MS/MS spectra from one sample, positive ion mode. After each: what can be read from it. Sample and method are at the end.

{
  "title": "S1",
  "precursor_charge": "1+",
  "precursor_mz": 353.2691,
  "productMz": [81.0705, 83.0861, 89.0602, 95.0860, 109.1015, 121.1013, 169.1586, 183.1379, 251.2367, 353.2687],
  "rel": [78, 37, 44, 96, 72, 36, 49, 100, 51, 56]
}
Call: The ion is C21H37O4+. (p = 1.00). Retention 316 s.
Peaks: 81.0705 C6H9+; 83.0861 C6H11+; 95.0860 C7H11+; 109.1015 C8H13+; 169.1586 C11H21O+; 183.1379 C11H19O2+; 251.2367 C17H31O+; 353.2687 C21H37O4+ precursor

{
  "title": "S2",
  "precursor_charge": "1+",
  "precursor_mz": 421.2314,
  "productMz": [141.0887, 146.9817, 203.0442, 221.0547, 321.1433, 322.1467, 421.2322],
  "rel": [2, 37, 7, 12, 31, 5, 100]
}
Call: The ion is C18H39NaO7P+. Likely class: Organic phosphoric acids and derivatives. (p = 1.00). Retention 320 s.
Peaks: 141.0887 C6H14NaO2+; 146.9817 C2H5NaO4P+; 203.0442 C6H13NaO4P+; 221.0547 C6H15NaO5P+; 321.1433 C12H27NaO6P+; 421.2322 C18H39NaO7P+ precursor

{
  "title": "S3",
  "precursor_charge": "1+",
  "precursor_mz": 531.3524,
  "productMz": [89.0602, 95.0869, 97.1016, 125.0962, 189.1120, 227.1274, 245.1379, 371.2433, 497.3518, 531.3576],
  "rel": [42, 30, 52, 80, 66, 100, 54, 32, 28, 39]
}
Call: Tentative composition C28H51O9+. (p = 0.65). Retention 324 s.
Peaks: 89.0602 C4H9O2+; 97.1016 C7H13+; 189.1120 C9H17O4+; 227.1274 C12H19O4+; 245.1379 C12H21O5+; 371.2433 C20H35O6+; 531.3576 C28H51O9+ precursor

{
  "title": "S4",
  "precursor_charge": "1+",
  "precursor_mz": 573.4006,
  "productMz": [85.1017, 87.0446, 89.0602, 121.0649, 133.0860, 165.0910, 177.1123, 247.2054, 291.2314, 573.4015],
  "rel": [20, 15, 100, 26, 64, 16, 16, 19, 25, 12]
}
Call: The ion is C31H57O9+. (p = 0.97). Retention 327 s.
Peaks: 85.1017 C6H13+; 87.0446 C4H7O2+; 121.0649 C8H9O+; 165.0910 C10H13O2+; 247.2054 C17H27O+; 291.2314 C19H31O2+; 573.4015 C31H57O9+ precursor

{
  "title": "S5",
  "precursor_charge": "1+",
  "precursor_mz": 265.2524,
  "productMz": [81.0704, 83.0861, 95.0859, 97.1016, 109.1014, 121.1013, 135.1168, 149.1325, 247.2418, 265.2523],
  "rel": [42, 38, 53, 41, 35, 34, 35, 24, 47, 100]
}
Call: The ion is C18H33O+. (p = 1.00). Retention 329 s.
Peaks: 81.0704 C6H9+; 83.0861 C6H11+; 95.0859 C7H11+; 97.1016 C7H13+; 109.1014 C8H13+; 135.1168 C10H15+; 149.1325 C11H17+; 247.2418 C18H31+ (loss of H2O); 265.2523 C18H33O+ precursor

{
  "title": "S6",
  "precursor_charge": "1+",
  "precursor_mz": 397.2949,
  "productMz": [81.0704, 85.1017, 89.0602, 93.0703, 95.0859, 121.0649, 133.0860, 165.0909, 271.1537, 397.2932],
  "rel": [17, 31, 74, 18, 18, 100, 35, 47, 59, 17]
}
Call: Ion C23H41O5+, likely [M+H]+ of C23H40O5; structure open. (p = 0.96). Retention 329 s.
Peaks: 81.0704 C6H9+; 85.1017 C6H13+; 93.0703 C7H9+; 95.0859 C7H11+; 121.0649 C8H9O+; 165.0909 C10H13O2+; 271.1537 C14H23O5+; 397.2932 C23H41O5+ precursor
Chance of each structure for C23H40O5 [M+H]+: nonoxynol 4, CCCCCCCCCc1ccc(OCCOCCOCCOCCO)cc1: 0.29; CCCCCCC(C)(C)c1ccc(OCCOCCOCCOCCO)cc1: 0.12; other: 0.59

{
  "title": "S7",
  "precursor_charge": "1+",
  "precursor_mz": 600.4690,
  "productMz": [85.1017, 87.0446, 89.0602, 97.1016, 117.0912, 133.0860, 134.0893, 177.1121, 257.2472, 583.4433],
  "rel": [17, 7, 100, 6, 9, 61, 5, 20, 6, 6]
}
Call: Ion C30H66NO10+, likely [M+NH4]+ of C30H62O10; structure open. (p = 0.95). Retention 330 s.
Peaks: 85.1017 C6H13+; 87.0446 C4H7O2+; 89.0602 C4H9O2+; 97.1016 C7H13+; 117.0912 C6H13O2+; 177.1121 C8H17O4+; 257.2472 C16H33O2+; 583.4433 C30H63O10+ (loss of NH3)
Chance of each structure for C30H62O10 [M+NH4]+: CCCCCCCCCCOCC(C)OCC(C)OCCOCCOCCOCCOCCOCCOCCO: 0.51; Polidocanol, CCCCCCCCCCCCOCCOCCOCCOCCOCCOCCOCCOCCOCCO: 0.03; other: 0.46

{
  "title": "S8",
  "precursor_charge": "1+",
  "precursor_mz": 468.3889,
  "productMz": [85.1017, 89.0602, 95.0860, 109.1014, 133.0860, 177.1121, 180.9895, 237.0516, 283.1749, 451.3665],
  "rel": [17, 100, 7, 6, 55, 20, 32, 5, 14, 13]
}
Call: Ion C24H54NO7+, likely [M+NH4]+ of C24H50O7; structure open. (p = 0.94). Retention 333 s.
Peaks: 85.1017 C6H13+; 95.0860 C7H11+; 109.1014 C8H13+; 283.1749 C12H27O7+
Chance of each structure for C24H50O7 [M+NH4]+: Hexaethylene glycol monododecyl ether, CCCCCCCCCCCCOCCOCCOCCOCCOCCOCCO: 0.44; other: 0.56

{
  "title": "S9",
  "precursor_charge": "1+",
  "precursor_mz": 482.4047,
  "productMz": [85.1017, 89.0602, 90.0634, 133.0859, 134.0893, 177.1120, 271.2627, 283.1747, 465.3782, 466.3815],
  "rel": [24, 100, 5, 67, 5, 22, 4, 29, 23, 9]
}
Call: Ion C25H56NO7+, likely [M+NH4]+ of C25H52O7; structure open. (p = 0.99). Retention 334 s.
Peaks: 85.1017 C6H13+; 283.1747 C12H27O7+; 465.3782 C25H53O7+ (loss of NH3)
Chance of each structure for C25H52O7 [M+NH4]+: CCCCCCCCCCCCCOCCOCCOCCOCCOCCOCCO: 0.30; CC(C)CCCCCCCCCCOCCOCCOCCOCCOCCOCCO: 0.09; other: 0.61

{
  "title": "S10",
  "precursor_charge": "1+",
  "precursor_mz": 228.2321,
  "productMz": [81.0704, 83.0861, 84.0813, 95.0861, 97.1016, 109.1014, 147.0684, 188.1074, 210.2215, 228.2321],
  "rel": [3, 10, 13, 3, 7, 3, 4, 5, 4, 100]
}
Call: Ion C14H30NO+, likely [M+H]+ of C14H29NO; structure open. (p = 0.97). Retention 345 s.
Peaks: 81.0704 C6H9+; 83.0861 C6H11+; 84.0813 C5H10N+; 95.0861 C7H11+; 97.1016 C7H13+; 109.1014 C8H13+; 210.2215 C14H28N+ (loss of H2O); 228.2321 C14H30NO+ precursor
Chance of each structure for C14H29NO [M+H]+: N-tetradecylidenehydroxylamine, CCCCCCCCCCCCCC=NO: 0.19; other: 0.81

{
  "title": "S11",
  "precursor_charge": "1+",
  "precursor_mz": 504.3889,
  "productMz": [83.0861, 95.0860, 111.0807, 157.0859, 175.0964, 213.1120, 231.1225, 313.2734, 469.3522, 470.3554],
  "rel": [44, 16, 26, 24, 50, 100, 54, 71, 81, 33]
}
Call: Ion C27H54NO7+, likely [M+NH4]+ of C27H50O7; structure open. Likely class: Glycerolipids. (p = 0.98). Retention 349 s.
Peaks: 83.0861 C6H11+; 95.0860 C7H11+; 111.0807 C7H11O+; 157.0859 C8H13O3+; 175.0964 C8H15O4+; 213.1120 C11H17O4+; 231.1225 C11H19O5+; 313.2734 C19H37O3+; 469.3522 C27H49O6+ (loss of H2O + NH3)

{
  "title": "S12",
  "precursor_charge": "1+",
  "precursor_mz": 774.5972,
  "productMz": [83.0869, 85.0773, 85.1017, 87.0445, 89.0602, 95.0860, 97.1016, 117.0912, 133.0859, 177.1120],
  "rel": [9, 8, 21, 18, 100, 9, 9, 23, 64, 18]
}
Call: Ion C39H84NO13+, likely [M+NH4]+ of C39H80O13; structure open. Likely class: Organooxygen compounds. (p = 0.95). Retention 352 s.
Peaks: 85.1017 C6H13+; 87.0445 C4H7O2+; 89.0602 C4H9O2+; 95.0860 C7H11+; 97.1016 C7H13+; 117.0912 C6H13O2+; 177.1120 C8H17O4+
Chance of each structure for C39H80O13 [M+NH4]+: CCCCCCCCCCCCCCCOCCOCCOCCOCCOCCOCCOCCOCCOCCOCCOCCOCCO: 0.49; other: 0.51

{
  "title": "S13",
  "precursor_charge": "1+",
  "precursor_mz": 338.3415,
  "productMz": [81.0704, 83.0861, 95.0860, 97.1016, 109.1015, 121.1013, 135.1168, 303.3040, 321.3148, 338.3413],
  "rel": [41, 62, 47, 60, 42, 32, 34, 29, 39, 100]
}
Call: The ion is C22H44NO+. (p = 1.00). Retention 352 s.
Peaks: 81.0704 C6H9+; 83.0861 C6H11+; 95.0860 C7H11+; 97.1016 C7H13+; 109.1015 C8H13+; 135.1168 C10H15+; 303.3040 C22H39+ (loss of H2O + NH3); 321.3148 C22H41O+ (loss of NH3); 338.3413 C22H44NO+ precursor

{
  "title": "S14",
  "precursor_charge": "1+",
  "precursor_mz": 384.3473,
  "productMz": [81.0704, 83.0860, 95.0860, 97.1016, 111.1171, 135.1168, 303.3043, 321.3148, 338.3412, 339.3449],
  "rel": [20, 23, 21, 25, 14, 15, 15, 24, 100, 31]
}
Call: Ion C23H46NO3+, likely [M+H]+ of C23H45NO3; structure open. (p = 0.96). Retention 352 s.
Peaks: 81.0704 C6H9+; 83.0860 C6H11+; 95.0860 C7H11+; 97.1016 C7H13+; 111.1171 C8H15+; 135.1168 C10H15+; 303.3043 C22H39+ (loss of CH7NO3); 321.3148 C22H41O+ (loss of CH5NO2); 338.3412 C22H44NO+ (loss of CH2O2)
Chance of each structure for C23H45NO3 [M+H]+: 23-amino-23-oxotricosanoic acid, NC(=O)CCCCCCCCCCCCCCCCCCCCCC(=O)O: 0.09; 2-amino-8-oxotricosanoic acid, CCCCCCCCCCCCCCCC(=O)CCCCCC(N)C(=O)O: 0.05; other: 0.86

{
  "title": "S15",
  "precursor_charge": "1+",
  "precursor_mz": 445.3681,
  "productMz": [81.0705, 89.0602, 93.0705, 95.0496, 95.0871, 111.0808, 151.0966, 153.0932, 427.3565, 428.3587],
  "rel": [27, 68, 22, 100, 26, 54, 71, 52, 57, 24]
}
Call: Ion C29H49O3+, likely [M+H]+ of C29H48O3; structure open. (p = 0.93). Retention 354 s.
Peaks: 81.0705 C6H9+; 93.0705 C7H9+; 95.0496 C6H7O+; 111.0808 C7H11O+; 427.3565 C29H47O2+ (loss of H2O)

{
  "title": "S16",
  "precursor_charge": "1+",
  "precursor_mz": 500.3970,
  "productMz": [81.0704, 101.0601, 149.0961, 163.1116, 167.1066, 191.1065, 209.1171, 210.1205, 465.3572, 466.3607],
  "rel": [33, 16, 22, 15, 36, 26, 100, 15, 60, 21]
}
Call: Ion C28H54NO6+, likely [M+NH4]+ of C28H50O6; structure open. (p = 0.98). Retention 357 s.
Peaks: 81.0704 C6H9+; 101.0601 C5H9O2+; 149.0961 C10H13O+; 163.1116 C11H15O+; 167.1066 C10H15O2+; 191.1065 C12H15O2+; 209.1171 C12H17O3+; 465.3572 C28H49O5+ (loss of H2O + NH3)

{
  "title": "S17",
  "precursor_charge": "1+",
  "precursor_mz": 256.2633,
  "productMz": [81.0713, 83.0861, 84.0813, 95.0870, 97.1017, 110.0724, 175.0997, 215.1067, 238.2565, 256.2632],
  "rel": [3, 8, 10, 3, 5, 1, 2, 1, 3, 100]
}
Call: The ion is C16H34NO+. (p = 0.95). Retention 357 s.
Peaks: 83.0861 C6H11+; 84.0813 C5H10N+; 97.1017 C7H13+; 256.2632 C16H34NO+ precursor

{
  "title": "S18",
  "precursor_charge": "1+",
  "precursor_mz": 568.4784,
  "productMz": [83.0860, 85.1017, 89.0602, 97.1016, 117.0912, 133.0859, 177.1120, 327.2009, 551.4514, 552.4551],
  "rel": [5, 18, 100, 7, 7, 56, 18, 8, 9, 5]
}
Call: The ion is C30H66NO8+. Likely class: Organooxygen compounds. (p = 1.00). Retention 361 s.
Peaks: 83.0860 C6H11+; 85.1017 C6H13+; 97.1016 C7H13+; 117.0912 C6H13O2+; 327.2009 C14H31O8+; 551.4514 C30H63O8+ (loss of NH3)

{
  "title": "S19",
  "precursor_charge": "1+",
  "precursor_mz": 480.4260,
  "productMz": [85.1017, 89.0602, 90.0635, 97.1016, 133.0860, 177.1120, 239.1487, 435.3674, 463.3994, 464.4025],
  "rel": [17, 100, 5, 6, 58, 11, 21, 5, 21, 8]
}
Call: Ion C26H58NO6+, likely [M+NH4]+ of C26H54O6; structure open. (p = 0.96). Retention 362 s.
Peaks: 85.1017 C6H13+; 97.1016 C7H13+; 239.1487 C10H23O6+; 435.3674 C24H51O6+ (loss of C2H7N); 463.3994 C26H55O6+ (loss of NH3)
Chance of each structure for C26H54O6 [M+NH4]+: 2-[2-[2-[2-(2-hexadecoxyethoxy)ethoxy]ethoxy]ethoxy]ethanol, CCCCCCCCCCCCCCCCOCCOCCOCCOCCOCCO: 0.48; other: 0.52

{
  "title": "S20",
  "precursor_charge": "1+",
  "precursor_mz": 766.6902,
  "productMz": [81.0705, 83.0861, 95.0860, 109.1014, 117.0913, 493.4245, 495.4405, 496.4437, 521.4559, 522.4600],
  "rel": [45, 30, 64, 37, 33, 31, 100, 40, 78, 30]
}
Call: [M+NH4]+ of TG 44:1, C47H88O6 (rule-based lipid annotation). Sum composition; the individual chains are not resolved. Retention 368 s.
Peaks: 81.0705 C6H9+; 83.0861 C6H11+; 95.0860 C7H11+; 109.1014 C8H13+; 117.0913 C6H13O2+; 493.4245 C31H57O4+; 495.4405 C31H59O4+; 521.4559 C33H61O4+

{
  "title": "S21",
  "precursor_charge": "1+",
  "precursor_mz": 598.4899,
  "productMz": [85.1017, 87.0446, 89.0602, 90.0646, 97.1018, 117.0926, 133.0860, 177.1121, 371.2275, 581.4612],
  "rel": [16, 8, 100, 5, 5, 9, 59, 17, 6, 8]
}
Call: The ion is C31H68NO9+. Likely class: Organooxygen compounds. (p = 1.00). Retention 378 s.
Peaks: 85.1017 C6H13+; 87.0446 C4H7O2+; 97.1018 C7H13+; 371.2275 C16H35O9+; 581.4612 C31H65O9+ (loss of NH3)

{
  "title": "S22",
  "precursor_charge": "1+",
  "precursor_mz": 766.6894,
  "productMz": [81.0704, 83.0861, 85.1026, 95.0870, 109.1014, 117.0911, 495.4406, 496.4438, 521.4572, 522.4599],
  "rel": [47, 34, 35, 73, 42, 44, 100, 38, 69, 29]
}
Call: [M+NH4]+ of TG 44:1, C47H88O6 (rule-based lipid annotation). Retention 405 s.
Peaks: 81.0704 C6H9+; 83.0861 C6H11+; 109.1014 C8H13+; 117.0911 C6H13O2+; 495.4406 C31H59O4+; 521.4572 C33H61O4+

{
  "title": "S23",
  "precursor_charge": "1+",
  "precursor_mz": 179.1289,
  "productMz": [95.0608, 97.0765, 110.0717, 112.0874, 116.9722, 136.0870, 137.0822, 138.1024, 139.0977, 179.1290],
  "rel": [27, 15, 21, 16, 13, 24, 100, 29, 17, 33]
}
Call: The ion is C9H15N4+. (p = 0.99). Retention 437 s.
Peaks: 95.0608 C5H7N2+ (loss of C4H8N2); 97.0765 C5H9N2+ (loss of C4H6N2); 110.0717 C5H8N3+ (loss of C4H7N); 112.0874 C5H10N3+ (loss of C4H5N); 136.0870 C7H10N3+ (loss of C2H5N); 137.0822 C6H9N4+ (loss of C3H6); 138.1024 C7H12N3+ (loss of C2H3N); 139.0977 C6H11N4+ (loss of C3H4); 179.1290 C9H15N4+ precursor

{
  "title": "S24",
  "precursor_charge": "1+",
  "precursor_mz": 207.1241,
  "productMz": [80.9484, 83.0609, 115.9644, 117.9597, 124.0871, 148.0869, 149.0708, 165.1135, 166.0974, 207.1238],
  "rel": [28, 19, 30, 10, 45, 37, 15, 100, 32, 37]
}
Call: The ion is C10H15N4O+. (p = 0.95). Retention 466 s.
Peaks: 83.0609 C4H7N2+; 124.0871 C6H10N3+ (loss of C4H5NO); 148.0869 C8H10N3+ (loss of C2H5NO); 149.0708 C8H9N2O+ (loss of C2H6N2); 165.1135 C8H13N4+ (loss of C2H2O); 166.0974 C8H12N3O+ (loss of C2H3N); 207.1238 C10H15N4O+ precursor

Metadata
Species: Homo sapiens
MS platform: Q Exactive
Preparation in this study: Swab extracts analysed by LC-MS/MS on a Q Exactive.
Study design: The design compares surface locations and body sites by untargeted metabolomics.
Sample: area: right; material: skin swab
Dataset: MS Human habitat Group 3
